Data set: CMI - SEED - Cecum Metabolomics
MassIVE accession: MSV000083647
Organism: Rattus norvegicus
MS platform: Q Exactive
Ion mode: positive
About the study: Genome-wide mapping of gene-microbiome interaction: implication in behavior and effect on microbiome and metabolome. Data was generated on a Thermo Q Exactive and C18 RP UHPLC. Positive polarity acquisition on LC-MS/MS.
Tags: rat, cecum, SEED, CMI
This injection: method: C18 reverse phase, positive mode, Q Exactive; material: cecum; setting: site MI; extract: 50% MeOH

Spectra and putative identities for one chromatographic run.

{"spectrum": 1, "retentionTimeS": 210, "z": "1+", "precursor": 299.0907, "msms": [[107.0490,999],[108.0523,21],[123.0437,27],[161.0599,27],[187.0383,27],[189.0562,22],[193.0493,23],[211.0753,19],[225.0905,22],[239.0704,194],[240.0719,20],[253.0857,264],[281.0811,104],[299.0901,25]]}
The ion is C17H15O5+.
Peaks:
  299.0901 C17H15O5+ precursor
  281.0811 C17H13O4+
  253.0857 C16H13O3+
  239.0704 C15H11O3+
  107.0490 C7H7O+

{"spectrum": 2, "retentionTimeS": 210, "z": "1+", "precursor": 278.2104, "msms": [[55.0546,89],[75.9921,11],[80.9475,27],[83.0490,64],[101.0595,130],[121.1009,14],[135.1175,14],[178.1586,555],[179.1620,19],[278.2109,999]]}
The ion is C17H28NO2+.
Peaks:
  278.2109 C17H28NO2+ precursor
  178.1586 C12H20N+
  101.0595 C5H9O2+
  83.0490 C5H7O+
  55.0546 C4H7+

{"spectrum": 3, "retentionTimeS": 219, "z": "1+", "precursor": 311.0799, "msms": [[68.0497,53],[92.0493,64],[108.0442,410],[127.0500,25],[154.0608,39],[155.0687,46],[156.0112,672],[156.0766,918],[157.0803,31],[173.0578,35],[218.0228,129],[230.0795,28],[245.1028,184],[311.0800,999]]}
[M+H]+ of Sulfadimethoxine (C12H14N4O4S); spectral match. COc1cc(NS(=O)(=O)c2ccc(N)cc2)nc(OC)n1 The isomer Sulfadoxine (COc1ncnc(NS(=O)(=O)c2ccc(N)cc2)c1OC) fits about as well. (Benzene and substituted derivatives).
Peaks:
  311.0800 C12H15N4O4S+ precursor
  245.1028 C12H13N4O2+
  218.0228 C6H8N3O4S+
  156.0766 C6H10N3O2+
  156.0112 C6H6NO2S+
  154.0608 C6H8N3O2+
  127.0500 C5H7N2O2+
  108.0442 C6H6NO+
  92.0493 C6H6N+

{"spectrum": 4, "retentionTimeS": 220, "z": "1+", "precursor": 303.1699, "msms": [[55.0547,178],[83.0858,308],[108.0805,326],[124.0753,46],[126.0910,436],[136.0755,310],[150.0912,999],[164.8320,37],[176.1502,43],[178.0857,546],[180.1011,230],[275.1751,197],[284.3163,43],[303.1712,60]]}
The ion is C17H23N2O3+.
Peaks:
  303.1712 C17H23N2O3+ precursor
  275.1751 C16H23N2O2+
  180.1011 C10H14NO2+
  178.0857 C10H12NO2+
  150.0912 C9H12NO+
  136.0755 C8H10NO+
  126.0910 C7H12NO+
  124.0753 C7H10NO+
  108.0805 C7H10N+
  83.0858 C6H11+
  55.0547 C4H7+

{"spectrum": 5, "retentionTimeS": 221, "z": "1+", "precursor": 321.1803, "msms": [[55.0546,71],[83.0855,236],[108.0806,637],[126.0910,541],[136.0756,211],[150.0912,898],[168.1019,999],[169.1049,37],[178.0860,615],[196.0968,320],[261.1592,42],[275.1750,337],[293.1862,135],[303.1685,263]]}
Ion C17H25N2O4+, likely [M+H]+ of C17H24N2O4; structure open.
Peaks:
  293.1862 C16H25N2O3+
  275.1750 C16H23N2O2+
  261.1592 C15H21N2O2+
  196.0968 C10H14NO3+
  178.0860 C10H12NO2+
  168.1019 C9H14NO2+
  150.0912 C9H12NO+
  136.0756 C8H10NO+
  126.0910 C7H12NO+
  108.0806 C7H10N+
  83.0855 C6H11+
  55.0546 C4H7+

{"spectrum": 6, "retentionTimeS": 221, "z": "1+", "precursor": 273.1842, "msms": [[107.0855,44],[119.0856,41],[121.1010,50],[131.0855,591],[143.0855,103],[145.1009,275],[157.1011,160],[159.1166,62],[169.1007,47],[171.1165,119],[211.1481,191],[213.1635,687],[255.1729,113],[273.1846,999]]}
The ion is C18H25O2+.
Peaks:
  273.1846 C18H25O2+ precursor
  213.1635 C16H21+
  211.1481 C16H19+
  171.1165 C13H15+
  169.1007 C13H13+
  159.1166 C12H15+
  157.1011 C12H13+
  145.1009 C11H13+
  143.0855 C11H11+
  131.0855 C10H11+
  121.1010 C9H13+
  119.0856 C9H11+
  107.0855 C8H11+

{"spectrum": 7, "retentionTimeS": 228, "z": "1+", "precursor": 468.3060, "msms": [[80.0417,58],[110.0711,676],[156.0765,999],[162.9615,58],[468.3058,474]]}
The ion is C24H42N3O6+. Class: Carboxylic acids and derivatives.
Peaks:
  468.3058 C24H42N3O6+ precursor
  156.0765 C6H10N3O2+
  110.0711 C5H8N3+

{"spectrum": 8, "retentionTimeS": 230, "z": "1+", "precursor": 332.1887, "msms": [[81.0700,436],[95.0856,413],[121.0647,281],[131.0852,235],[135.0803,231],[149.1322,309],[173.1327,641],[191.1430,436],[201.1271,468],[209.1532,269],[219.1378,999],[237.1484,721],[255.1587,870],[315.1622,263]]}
The ion is C16H30NO4S+.
Peaks:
  315.1622 C16H27O4S+
  255.1587 C14H23O4+
  237.1484 C14H21O3+
  219.1378 C14H19O2+
  209.1532 C13H21O2+
  201.1271 C14H17O+
  191.1430 C13H19O+
  173.1327 C13H17+
  149.1322 C11H17+
  135.0803 C9H11O+
  131.0852 C10H11+
  121.0647 C8H9O+
  95.0856 C7H11+
  81.0700 C6H9+

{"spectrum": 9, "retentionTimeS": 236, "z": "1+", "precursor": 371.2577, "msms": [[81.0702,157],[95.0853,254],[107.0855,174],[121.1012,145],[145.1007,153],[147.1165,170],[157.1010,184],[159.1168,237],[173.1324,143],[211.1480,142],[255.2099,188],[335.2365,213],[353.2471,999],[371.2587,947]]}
The ion is C24H35O3+. Class: Steroids and steroid derivatives.
Peaks:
  371.2587 C24H35O3+ precursor
  353.2471 C24H33O2+
  335.2365 C24H31O+
  255.2099 C19H27+
  211.1480 C16H19+
  173.1324 C13H17+
  159.1168 C12H15+
  157.1010 C12H13+
  147.1165 C11H15+
  145.1007 C11H13+
  121.1012 C9H13+
  107.0855 C8H11+
  95.0853 C7H11+
  81.0702 C6H9+

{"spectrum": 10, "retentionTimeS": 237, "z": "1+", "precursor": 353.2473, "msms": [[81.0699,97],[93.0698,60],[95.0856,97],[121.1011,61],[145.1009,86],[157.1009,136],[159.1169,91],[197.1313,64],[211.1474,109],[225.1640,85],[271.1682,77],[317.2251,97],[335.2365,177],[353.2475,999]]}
The ion is C24H33O2+. Class: Steroids and steroid derivatives.
Peaks:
  353.2475 C24H33O2+ precursor
  335.2365 C24H31O+
  317.2251 C24H29+
  271.1682 C18H23O2+
  225.1640 C17H21+
  211.1474 C16H19+
  159.1169 C12H15+
  157.1009 C12H13+
  145.1009 C11H13+
  121.1011 C9H13+
  95.0856 C7H11+
  93.0698 C7H9+
  81.0699 C6H9+

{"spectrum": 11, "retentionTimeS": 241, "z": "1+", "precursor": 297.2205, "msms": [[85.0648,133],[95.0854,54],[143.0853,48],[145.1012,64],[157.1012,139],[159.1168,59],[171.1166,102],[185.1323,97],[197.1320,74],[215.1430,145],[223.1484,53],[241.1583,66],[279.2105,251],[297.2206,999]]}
The ion is C21H29O+.
Peaks:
  297.2206 C21H29O+ precursor
  279.2105 C21H27+
  241.1583 C17H21O+
  223.1484 C17H19+
  215.1430 C15H19O+
  197.1320 C15H17+
  185.1323 C14H17+
  171.1166 C13H15+
  159.1168 C12H15+
  157.1012 C12H13+
  145.1012 C11H13+
  143.0853 C11H11+
  95.0854 C7H11+
  85.0648 C5H9O+

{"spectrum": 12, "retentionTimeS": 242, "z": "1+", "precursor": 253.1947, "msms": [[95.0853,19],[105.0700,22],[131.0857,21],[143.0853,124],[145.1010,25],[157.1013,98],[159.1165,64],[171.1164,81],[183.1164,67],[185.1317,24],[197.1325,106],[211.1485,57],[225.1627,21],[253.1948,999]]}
The ion is C19H25+.
Peaks:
  253.1948 C19H25+ precursor
  225.1627 C17H21+
  211.1485 C16H19+
  197.1325 C15H17+
  185.1317 C14H17+
  183.1164 C14H15+
  171.1164 C13H15+
  159.1165 C12H15+
  157.1013 C12H13+
  145.1010 C11H13+
  143.0853 C11H11+
  131.0857 C10H11+
  105.0700 C8H9+
  95.0853 C7H11+

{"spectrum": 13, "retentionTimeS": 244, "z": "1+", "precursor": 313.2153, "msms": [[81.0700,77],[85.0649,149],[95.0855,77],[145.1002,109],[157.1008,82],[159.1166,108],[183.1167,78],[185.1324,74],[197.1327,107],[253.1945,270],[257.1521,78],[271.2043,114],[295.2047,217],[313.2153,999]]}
The ion is C21H29O2+.
Peaks:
  313.2153 C21H29O2+ precursor
  295.2047 C21H27O+
  253.1945 C19H25+
  197.1327 C15H17+
  185.1324 C14H17+
  183.1167 C14H15+
  159.1166 C12H15+
  157.1008 C12H13+
  145.1002 C11H13+
  95.0855 C7H11+
  85.0649 C5H9O+
  81.0700 C6H9+

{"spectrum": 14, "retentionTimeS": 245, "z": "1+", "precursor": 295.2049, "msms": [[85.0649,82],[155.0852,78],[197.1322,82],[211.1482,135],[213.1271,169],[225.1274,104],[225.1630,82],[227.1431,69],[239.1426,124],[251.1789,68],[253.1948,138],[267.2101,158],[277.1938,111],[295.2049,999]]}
The ion is C21H27O+. Co-elutes with 13, which gives this ion as a fragment: possibly formed in the source.
Peaks:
  295.2049 C21H27O+ precursor
  267.2101 C20H27+
  253.1948 C19H25+
  251.1789 C19H23+
  239.1426 C17H19O+
  227.1431 C16H19O+
  225.1630 C17H21+
  225.1274 C16H17O+
  213.1271 C15H17O+
  211.1482 C16H19+
  197.1322 C15H17+
  155.0852 C12H11+
  85.0649 C5H9O+

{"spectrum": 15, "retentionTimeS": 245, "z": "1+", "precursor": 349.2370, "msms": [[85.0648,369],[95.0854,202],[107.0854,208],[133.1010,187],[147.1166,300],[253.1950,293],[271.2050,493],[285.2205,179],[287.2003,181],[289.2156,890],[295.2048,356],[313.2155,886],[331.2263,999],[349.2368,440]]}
Ion C21H33O4+, likely [M+H]+ of C21H32O4; structure open. Class: Steroids and steroid derivatives.
Ranked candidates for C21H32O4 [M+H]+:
  CC(=O)C1(O)CCC2C3CCC4CC(O)CCC4(C)C3C(=O)CC21C, p=0.35
  CC(=O)C1CCC2C3CCC4CC(O)C(O)CC4(C)C3C(=O)CC12C, p=0.09
  Alfadolone, CC12CC(=O)C3C(CCC4CC(O)CCC43C)C1CCC2C(=O)CO, p=0.08
  CC(=O)C1CCC2C3CCC4CC(=O)C(O)(O)CC4(C)C3CCC12C, p=0.04
  CC(=O)C1CCC2C3CCC4CC5(O)CCC4(C)C3(O5)C(O)CC12C, p=0.03
  not listed, p=0.41
Peaks:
  349.2368 C21H33O4+ precursor
  331.2263 C21H31O3+
  313.2155 C21H29O2+
  295.2048 C21H27O+
  289.2156 C19H29O2+
  287.2003 C19H27O2+
  285.2205 C20H29O+
  271.2050 C19H27O+
  253.1950 C19H25+
  147.1166 C11H15+
  133.1010 C10H13+
  107.0854 C8H11+
  95.0854 C7H11+
  85.0648 C5H9O+

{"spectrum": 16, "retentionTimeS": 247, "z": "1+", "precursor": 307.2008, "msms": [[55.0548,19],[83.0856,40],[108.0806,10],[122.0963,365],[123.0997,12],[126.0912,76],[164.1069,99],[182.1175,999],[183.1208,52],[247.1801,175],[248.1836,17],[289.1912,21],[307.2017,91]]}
Best ion formula, uncertain: C17H27N2O3+.
Peaks:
  307.2017 C17H27N2O3+ precursor
  247.1801 C15H23N2O+
  182.1175 C10H16NO2+
  164.1069 C10H14NO+
  126.0912 C7H12NO+
  122.0963 C8H12N+

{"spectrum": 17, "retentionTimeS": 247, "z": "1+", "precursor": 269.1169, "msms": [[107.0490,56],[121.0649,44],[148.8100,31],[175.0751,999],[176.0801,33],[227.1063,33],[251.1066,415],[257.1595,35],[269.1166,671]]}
The ion is C17H17O3+.
Peaks:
  269.1166 C17H17O3+ precursor
  251.1066 C17H15O2+
  175.0751 C11H11O2+
  121.0649 C8H9O+
  107.0490 C7H7O+

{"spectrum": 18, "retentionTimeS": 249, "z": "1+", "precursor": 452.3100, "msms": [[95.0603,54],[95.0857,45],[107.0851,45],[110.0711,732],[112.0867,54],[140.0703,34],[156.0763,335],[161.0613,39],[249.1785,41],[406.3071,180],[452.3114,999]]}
Ion C24H42N3O5+, likely [M+H]+ of C24H41N3O5; structure open.
Ranked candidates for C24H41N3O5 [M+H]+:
  O=C(O)CCCCCCCCCCCCCCCCC(=O)NC(Cc1cnc[nH]1)C(=O)O (in silico), p=0.12
  O=C(CCCCCCCC1OC1CCCCCCCCO)NC(Cc1cnc[nH]1)C(=O)O (in silico), p=0.04
  not listed, p=0.84
Peaks:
  452.3114 C24H42N3O5+ precursor
  406.3071 C23H40N3O3+
  156.0763 C6H10N3O2+
  140.0703 C7H10NO2+
  112.0867 C5H10N3+
  110.0711 C5H8N3+
  107.0851 C8H11+
  95.0857 C7H11+
  95.0603 C5H7N2+

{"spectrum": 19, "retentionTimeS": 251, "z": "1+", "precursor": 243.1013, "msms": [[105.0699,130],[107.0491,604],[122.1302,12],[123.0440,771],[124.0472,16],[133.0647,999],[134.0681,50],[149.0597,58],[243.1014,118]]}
C15H14O3, seen as [M+H]+. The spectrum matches Equol, c1cc(C2COc3cc(O)ccc3C2)ccc1O (MSI level 2). (Isoflavonoids).
Peaks:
  243.1014 C15H15O3+ precursor
  149.0597 C9H9O2+
  133.0647 C9H9O+
  123.0440 C7H7O2+
  107.0491 C7H7O+ hydroxybenzyl
  105.0699 C8H9+

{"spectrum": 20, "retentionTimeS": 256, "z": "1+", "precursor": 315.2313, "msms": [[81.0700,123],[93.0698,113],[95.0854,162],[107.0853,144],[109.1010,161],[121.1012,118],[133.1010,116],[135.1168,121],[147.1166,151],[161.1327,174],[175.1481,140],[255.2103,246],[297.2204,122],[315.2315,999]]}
The ion is C21H31O2+.
Peaks:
  315.2315 C21H31O2+ precursor
  297.2204 C21H29O+
  255.2103 C19H27+
  175.1481 C13H19+
  161.1327 C12H17+
  147.1166 C11H15+
  135.1168 C10H15+
  133.1010 C10H13+
  121.1012 C9H13+
  109.1010 C8H13+
  107.0853 C8H11+
  95.0854 C7H11+
  93.0698 C7H9+
  81.0700 C6H9+
